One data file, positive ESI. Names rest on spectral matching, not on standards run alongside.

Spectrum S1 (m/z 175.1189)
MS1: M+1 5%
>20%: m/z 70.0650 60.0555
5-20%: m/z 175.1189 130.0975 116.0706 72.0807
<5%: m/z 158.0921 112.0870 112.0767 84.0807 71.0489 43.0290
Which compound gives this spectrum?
Putatively Arginine (C6H14N4O2, [M+H]+): N=C(N)NCCCC(N)C(=O)O Isomers are not excluded. Class: Organic acids and derivatives > Carboxylic acids and derivatives. RT 12.6 min. Energy setting: 50.
Assigned peaks: 70.0650 C4H8N+ | 71.0489 C4H7O+ | 72.0807 C4H10N+ | 112.0870 C5H10N3+ (CH5NO2 lost) | 116.0706 C5H10NO2+ (*CCCC(N)C(=O)O) | 130.0975 C5H12N3O+ (CH3NO lost) | 158.0921 C6H12N3O2+ (NH3 lost) | 175.1189 C6H15N4O2+ (precursor)

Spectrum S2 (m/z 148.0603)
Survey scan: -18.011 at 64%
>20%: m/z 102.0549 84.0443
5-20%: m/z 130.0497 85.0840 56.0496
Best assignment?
The ion is C5H10NO4+. Likely class: Carboxylic acids and derivatives. RT 12.6 min. Energy setting: 50.
Assigned peaks: 56.0496 C3H6N+ (C2H4O4 lost) | 84.0443 C4H6NO+ (CH2O2 + H2O lost) | 102.0549 C4H8NO2+ (CH2O2 lost) | 130.0497 C5H8NO3+ (H2O lost)

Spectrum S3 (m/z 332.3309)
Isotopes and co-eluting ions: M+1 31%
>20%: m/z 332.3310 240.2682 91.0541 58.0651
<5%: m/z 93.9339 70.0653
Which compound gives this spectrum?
The ion is C23H42N+. Likely class: Benzene and substituted derivatives. RT 12.6 min. Energy setting: 50.
Assigned peaks: 58.0651 C3H8N+ | 91.0541 C7H7+ | 240.2682 C16H34N+ (C7H8 lost) | 332.3310 C23H42N+ (precursor)

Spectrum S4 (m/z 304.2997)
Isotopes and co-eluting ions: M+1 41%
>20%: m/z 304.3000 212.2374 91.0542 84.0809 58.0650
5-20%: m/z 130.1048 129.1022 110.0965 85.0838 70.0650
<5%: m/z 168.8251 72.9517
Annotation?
The ion is C21H38N+. Likely class: Benzene and substituted derivatives. RT 12.6 min. Energy setting: 50.
Assigned peaks: 58.0650 C3H8N+ | 70.0650 C4H8N+ | 84.0809 C5H10N+ | 91.0542 C7H7+ | 110.0965 C7H12N+ | 212.2374 C14H30N+ (C7H8 lost) | 304.3000 C21H38N+ (precursor)

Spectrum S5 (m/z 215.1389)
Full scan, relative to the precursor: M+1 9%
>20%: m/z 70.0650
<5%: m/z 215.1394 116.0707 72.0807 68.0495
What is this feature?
The ion is C10H19N2O3+. Likely class: Carboxylic acids and derivatives. Possibly formed in the source. RT 12.6 min. Energy setting: 50.
Assigned peaks: 70.0650 C4H8N+ | 215.1394 C10H19N2O3+ (precursor)

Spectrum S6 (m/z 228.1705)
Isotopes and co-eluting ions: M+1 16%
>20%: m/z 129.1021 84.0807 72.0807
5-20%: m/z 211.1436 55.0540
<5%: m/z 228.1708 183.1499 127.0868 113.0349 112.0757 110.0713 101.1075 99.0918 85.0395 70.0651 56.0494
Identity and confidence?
The ion is C11H22N3O2+. Likely class: Carboxylic acids and derivatives. RT 12.6 min. Energy setting: 50.
Assigned peaks: 55.0540 C4H7+ | 72.0807 C4H10N+ | 84.0807 C5H10N+ | 129.1021 C6H13N2O+ (C5H9NO lost) | 211.1436 C11H19N2O2+ (NH3 lost) | 228.1708 C11H22N3O2+ (precursor)

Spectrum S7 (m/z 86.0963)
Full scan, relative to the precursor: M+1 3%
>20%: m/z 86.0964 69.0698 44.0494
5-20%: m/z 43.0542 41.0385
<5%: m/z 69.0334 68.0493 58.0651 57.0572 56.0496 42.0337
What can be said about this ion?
The ion is C5H12N+. Possibly formed in the source. RT 12.6 min. Energy setting: 50.
Assigned peaks: 41.0385 C3H5+ (C2H7N lost) | 42.0337 C2H4N+ (C3H8 lost) | 43.0542 C3H7+ (C2H5N lost) | 44.0494 C2H6N+ (C3H6 lost) | 58.0651 C3H8N+ (C2H4 lost) | 69.0698 C5H9+ (NH3 lost) | 86.0964 C5H12N+ (precursor)

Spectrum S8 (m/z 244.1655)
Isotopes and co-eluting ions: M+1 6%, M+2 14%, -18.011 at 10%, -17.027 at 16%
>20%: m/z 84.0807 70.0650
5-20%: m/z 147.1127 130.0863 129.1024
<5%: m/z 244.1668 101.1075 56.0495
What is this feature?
The ion is C11H22N3O3+. Likely class: Carboxylic acids and derivatives. RT 12.6 min. Energy setting: 50.
Assigned peaks: 70.0650 C4H8N+ | 84.0807 C5H10N+ | 129.1024 C6H13N2O+ | 130.0863 C6H12NO2+ | 147.1127 C6H15N2O2+ (C5H7NO lost) | 244.1668 C11H22N3O3+ (precursor)

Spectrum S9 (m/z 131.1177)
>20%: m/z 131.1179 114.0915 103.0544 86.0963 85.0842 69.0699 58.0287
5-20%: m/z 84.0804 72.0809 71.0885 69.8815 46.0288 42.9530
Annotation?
Likely formula C6H14N2O ([M+H]+, ion C6H15N2O+). Likely class: Carboxylic acids and derivatives. RT 12.5 min. Energy setting: 50.
Assigned peaks: 46.0288 CH4NO+ (C5H11N lost) | 58.0287 C2H4NO+ (C4H11N lost) | 69.0699 C5H9+ (CH6N2O lost) | 72.0809 C4H10N+ (C2H5NO lost) | 84.0804 C5H10N+ (CH5NO lost) | 86.0963 C5H12N+ (CH3NO lost) | 114.0915 C6H12NO+ (NH3 lost) | 131.1179 C6H15N2O+ (precursor)
Candidates for C6H14N2O [M+H]+, with the chance of each: N-(5-aminopentyl)formamide, NCCCCCNC=O, p=45% | other, p=55%

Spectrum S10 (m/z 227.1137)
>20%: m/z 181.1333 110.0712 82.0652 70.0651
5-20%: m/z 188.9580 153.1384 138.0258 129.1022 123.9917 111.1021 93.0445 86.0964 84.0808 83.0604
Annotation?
The ion is C9H15N4O3+. Likely class: Carboxylic acids and derivatives. Possibly formed in the source. RT 12.6 min. Energy setting: 50.
Assigned peaks: 70.0651 C4H8N+ | 82.0652 C5H8N+ | 83.0604 C4H7N2+ | 84.0808 C5H10N+ | 86.0964 C5H12N+ | 93.0445 C5H5N2+ | 110.0712 C5H8N3+ | 129.1022 C6H13N2O+ (C3H2N2O2 lost)

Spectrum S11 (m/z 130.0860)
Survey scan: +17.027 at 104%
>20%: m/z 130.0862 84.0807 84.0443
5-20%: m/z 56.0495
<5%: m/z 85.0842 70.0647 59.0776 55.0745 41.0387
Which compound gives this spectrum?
The ion is C6H12NO2+. Likely class: Carboxylic acids and derivatives. Possibly formed in the source. RT 12.5 min. Energy setting: 50.
Assigned peaks: 56.0495 C3H6N+ (C3H6O2 lost) | 84.0443 C4H6NO+ (C2H6O lost) | 84.0807 C5H10N+ (CH2O2 lost) | 130.0862 C6H12NO2+ (precursor)

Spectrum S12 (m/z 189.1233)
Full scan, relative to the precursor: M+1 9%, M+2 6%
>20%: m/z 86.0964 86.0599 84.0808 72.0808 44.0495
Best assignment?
The ion is C8H17N2O3+. Possibly formed in the source. RT 12.6 min. Energy setting: 50.
Assigned peaks: 44.0495 C2H6N+ | 72.0808 C4H10N+ | 84.0808 C5H10N+ | 86.0599 C4H8NO+ | 86.0964 C5H12N+

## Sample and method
Source: Escherichia coli
Instrument: Thermo Orbitrap Exploris 240
Time: 2 h
Material: culture supernatant
Dose: 4x MIC
Strain: clinical isolate
Data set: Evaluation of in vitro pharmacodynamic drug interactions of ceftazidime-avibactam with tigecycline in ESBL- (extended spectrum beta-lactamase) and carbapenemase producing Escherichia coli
